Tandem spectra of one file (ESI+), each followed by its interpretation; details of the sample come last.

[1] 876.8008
102.1279, 7 [C6H16N+];
202.0782, 19;
575.5010, 10;
577.5186, 100 [C37H69O4+];
578.5225, 9;
579.5319, 10;
603.5342, 53 [C39H71O4+]
Lipid: TG 52:2 (C55H102O6, [M+NH4]+). RT 13.3 min. Energy setting: 23.

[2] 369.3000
57.0699, 14 [C4H9+];
71.0855, 1 [C5H11+];
81.0699, 9 [C6H9+];
83.0855, 1 [C6H11+];
95.0855, 1 [C7H11+];
99.0804, 4 [C6H11O+];
109.1011, 4 [C8H13+];
127.1117, 23 [C8H15O+];
135.1170, 2 [C10H15+];
137.1323, 1 [C10H17+];
147.1166, 5 [C11H15+];
149.1326, 2 [C11H17+];
155.1431, 2 [C10H19O+];
161.1323, 4 [C12H17+];
175.1483, 2 [C13H19+ (C9H22O4 lost)];
179.8344, 1;
189.1640, 2 [C14H21+ (C8H20O4 lost)];
202.0777, 3;
203.1795, 2;
225.1847, 1 [C14H25O2+ (C8H16O2 lost)];
229.1949, 1;
233.2265, 1 [C17H29+ (C5H12O4 lost)];
243.2110, 2;
257.2265, 1 [C19H29+ (C3H12O4 lost)];
259.2428, 2 [C19H31+ (C3H10O4 lost)];
269.0909, 1;
273.2592, 1;
369.3004, 100 [C22H41O4+ precursor]
Ion formula C22H41O4+; adduct and structure open. Possibly formed in the source. Estimated probability 1.00. RT 13.3 min. Energy setting: 23.

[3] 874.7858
100.0693, 7;
105.0695, 8 [C8H9+];
117.0404, 10;
118.8876, 9;
202.0781, 36;
339.2874, 8;
420.1317, 10;
493.7215, 9;
503.3542, 9;
562.9020, 9;
575.5033, 100 [C37H67O4+];
576.5067, 26;
577.5182, 98 [C37H69O4+];
601.5175, 96 [C39H69O4+];
800.8337, 9
[M+NH4]+ of TG 52:3, C55H100O6 (rule-based lipid annotation). Sum composition; the individual chains are not resolved. RT 13.2 min. Energy setting: 23.

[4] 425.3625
53.8942, 1;
57.0699, 4 [C4H9+];
71.0855, 2 [C5H11+];
73.9845, 1;
81.0698, 10 [C6H9+];
81.8973, 1;
84.0723, 1;
85.1011, 3 [C6H13+];
95.0856, 3 [C7H11+];
99.0807, 1 [C6H11O+];
109.1012, 2 [C8H13+];
111.1101, 1;
127.1118, 5 [C8H15O+];
137.1327, 1 [C10H17+];
149.0031, 1;
155.1432, 9 [C10H19O+];
183.1744, 4 [C12H23O+];
196.2366, 1;
202.0776, 7;
203.0817, 1;
263.3220, 1;
299.7027, 2;
323.8907, 1;
336.1784, 1;
364.2769, 1;
368.7669, 1;
425.3625, 100 [C26H49O4+ precursor]
Ion formula C26H49O4+; adduct and structure open. Possibly formed in the source. Estimated probability 1.00. RT 13.3 min. Energy setting: 23.

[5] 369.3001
57.0699, 12 [C4H9+];
71.0855, 1 [C5H11+];
81.0698, 7 [C6H9+];
99.0805, 3 [C6H11O+];
109.1010, 3 [C8H13+];
127.1117, 28 [C8H15O+];
145.1221, 2 [C8H17O2+];
147.1169, 1 [C11H15+];
202.0777, 3;
225.1847, 2 [C14H25O2+ (C8H16O2 lost)];
369.3001, 100 [C22H41O4+ precursor]
Ion formula C22H41O4+; adduct and structure open. Likely class: Fatty Acyls. Estimated probability 1.00. RT 13.1 min. Energy setting: 23.

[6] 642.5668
102.1277, 79;
135.0805, 27 [C9H11O+];
191.1068, 19 [C12H15O2+];
202.0778, 65;
269.1132, 16;
397.3313, 37 [C24H45O4+];
425.3624, 69 [C26H49O4+];
453.3921, 97;
481.4256, 100 [C30H57O4+ (C8H19NO2 lost)];
521.8608, 16;
589.3446, 16;
620.6896, 17
Ion formula C38H76NO6+; adduct and structure open. Estimated probability 1.00. RT 13.3 min. Energy setting: 23.

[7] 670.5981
102.1276, 100;
135.0798, 12 [C9H11O+];
173.1802, 10;
190.0205, 12;
202.0777, 47;
254.2094, 11;
261.2277, 10;
425.3640, 17;
453.3926, 30 [C28H53O4+];
481.4258, 43 [C30H57O4+ (C10H23NO2 lost)];
509.4567, 42 [C32H61O4+ (C8H19NO2 lost)];
638.5305, 12
Ion formula C40H80NO6+; adduct and structure open. Estimated probability 0.97. RT 13.2 min. Energy setting: 23.

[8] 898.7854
202.0780, 13;
300.0685, 4;
599.5032, 61 [C39H67O4+];
600.5056, 15;
601.5180, 100 [C39H69O4+];
603.5330, 13 [C39H71O4+];
648.2356, 4;
898.7798, 5 [C57H104NO6+ precursor]
Ion C57H104NO6+, likely [M+NH4]+ of C57H100O6; structure open. Likely class: Glycerolipids. Estimated probability 0.97. RT 13.1 min. Energy setting: 23.

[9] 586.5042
89.0597, 32;
133.0860, 30;
165.1418, 10;
177.1119, 12;
202.0781, 52;
203.0807, 12;
244.2285, 11;
294.7415, 9;
369.2999, 24 [C22H41O4+];
397.3308, 100 [C24H45O4+ (C10H23NO2 lost)];
425.3629, 93 [C26H49O4+ (C8H19NO2 lost)];
569.4264, 17
Best ion formula, uncertain: C34H68NO6+. RT 13.4 min. Energy setting: 23.

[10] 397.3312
57.0699, 8 [C4H9+];
67.0542, 1 [C5H7+];
71.0855, 2 [C5H11+];
81.0698, 8 [C6H9+];
85.1011, 2 [C6H13+];
95.0856, 2 [C7H11+];
99.0804, 2 [C6H11O+];
109.1011, 1 [C8H13+];
112.9966, 1;
127.1117, 12 [C8H15O+];
134.1173, 1;
145.1220, 1 [C8H17O2+];
155.1431, 10 [C10H19O+];
158.8587, 1;
160.8004, 1;
175.1591, 1;
202.0780, 4;
288.7943, 1;
308.8585, 1;
380.3559, 1;
397.3313, 100 [C24H45O4+ precursor]
Ion formula C24H45O4+; adduct and structure open. Possibly formed in the source. Estimated probability 0.99. RT 13.3 min. Energy setting: 23.

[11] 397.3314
57.0699, 6 [C4H9+];
58.0905, 1;
67.0542, 1 [C5H7+];
71.0855, 3 [C5H11+];
78.0624, 1;
81.0698, 9 [C6H9+];
85.1011, 1 [C6H13+];
95.0855, 2 [C7H11+];
99.0804, 2 [C6H11O+];
109.1012, 3 [C8H13+];
127.1117, 12 [C8H15O+];
134.1173, 1;
137.1326, 1 [C10H17+];
155.1431, 12 [C10H19O+];
202.0775, 4;
253.2154, 1 [C16H29O2+ (C8H16O2 lost)];
259.2170, 1;
397.3311, 100 [C24H45O4+ precursor]
Ion formula C24H45O4+; adduct and structure open. Likely class: Fatty Acyls. Estimated probability 0.99. RT 13.1 min. Energy setting: 23.

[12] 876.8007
202.0781, 11;
575.5037, 11 [C37H67O4+];
576.5049, 5;
577.5187, 100 [C37H69O4+];
579.5304, 13;
603.5336, 61 [C39H71O4+]
triacylglycerol; TG 52:2; C55H102O6; [M+NH4]+. RT 13.2 min. Energy setting: 23.

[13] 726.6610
102.1276, 100;
175.8570, 15;
202.0780, 79;
313.8757, 16;
329.7141, 17;
425.3647, 18;
509.4568, 19 [C32H61O4+];
537.4890, 48 [C34H65O4+ (C10H23NO2 lost)];
565.5189, 17 [C36H69O4+ (C8H19NO2 lost)];
681.7795, 14;
692.4939, 18
Ion formula C44H88NO6+; adduct and structure open. Estimated probability 0.98. RT 13.0 min. Energy setting: 23.

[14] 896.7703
202.0784, 14;
263.2375, 5 [C18H31O+];
481.4777, 4 [C35H61+];
597.4880, 13 [C39H65O4+];
599.5035, 100 [C39H67O4+];
600.5059, 6;
601.5180, 10 [C39H69O4+];
634.2375, 4;
896.7823, 5
triacylglycerol; TG 54:6; C57H98O6; [M+NH4]+. Only the total of carbons and double bonds is known. RT 13.3 min. Energy setting: 23.

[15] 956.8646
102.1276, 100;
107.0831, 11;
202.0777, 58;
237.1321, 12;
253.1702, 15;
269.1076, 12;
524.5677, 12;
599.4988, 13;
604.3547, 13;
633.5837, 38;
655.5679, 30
Ion formula C61H114NO6+; adduct and structure open. Estimated probability 0.98. RT 13.1 min. Energy setting: 23.

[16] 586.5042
71.0855, 8 [C5H11+];
89.0597, 22;
89.8856, 8;
131.1687, 8;
133.0859, 19;
202.0777, 47;
233.1766, 7;
243.7833, 8;
356.3904, 8;
369.2989, 22 [C22H41O4+];
397.3311, 84 [C24H45O4+ (C10H23NO2 lost)];
425.3621, 100 [C26H49O4+ (C8H19NO2 lost)];
569.4268, 16
Best ion formula, uncertain: C34H68NO6+. RT 13.2 min. Energy setting: 23.

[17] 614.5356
94.0239, 12;
102.1276, 14;
133.0857, 26;
202.0777, 51;
289.8875, 12;
357.0680, 26;
359.0694, 12;
369.3002, 15 [C22H41O4+];
397.3312, 45 [C24H45O4+];
415.2538, 24;
425.3618, 100 [C26H49O4+ (C10H23NO2 lost)];
453.3931, 91 [C28H53O4+ (C8H19NO2 lost)];
553.6549, 13;
570.3670, 13;
573.2682, 12
Ion C36H72NO6+, likely [M+NH4]+ of C36H68O6; structure open. Estimated probability 0.96. RT 13.2 min. Energy setting: 23.

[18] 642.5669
76.9767, 16;
80.9336, 17;
98.0630, 19;
102.1275, 78;
202.0780, 69;
203.0811, 17;
219.9283, 13;
297.1225, 15;
301.8646, 15;
325.1787, 19;
397.3316, 47 [C24H45O4+];
425.3629, 58 [C26H49O4+];
453.3946, 100 [C28H53O4+ (C10H23NO2 lost)];
481.4261, 87 [C30H57O4+ (C8H19NO2 lost)];
481.4670, 16
Ion formula C38H76NO6+; adduct and structure open. Estimated probability 1.00. RT 13.1 min. Energy setting: 23.

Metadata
Organism or sample type: Homo sapiens
MS platform: Thermo Orbitrap Exploris 240
Preparation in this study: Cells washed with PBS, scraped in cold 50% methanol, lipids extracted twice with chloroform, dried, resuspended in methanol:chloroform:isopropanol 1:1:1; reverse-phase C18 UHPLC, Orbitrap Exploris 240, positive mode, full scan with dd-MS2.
Treatment: HCMV infection (TB40/E-GFP)
Time: 24 hours post infection
Material: cultured fibroblast cells
Strain: HFF-hTERT fibroblasts
Title: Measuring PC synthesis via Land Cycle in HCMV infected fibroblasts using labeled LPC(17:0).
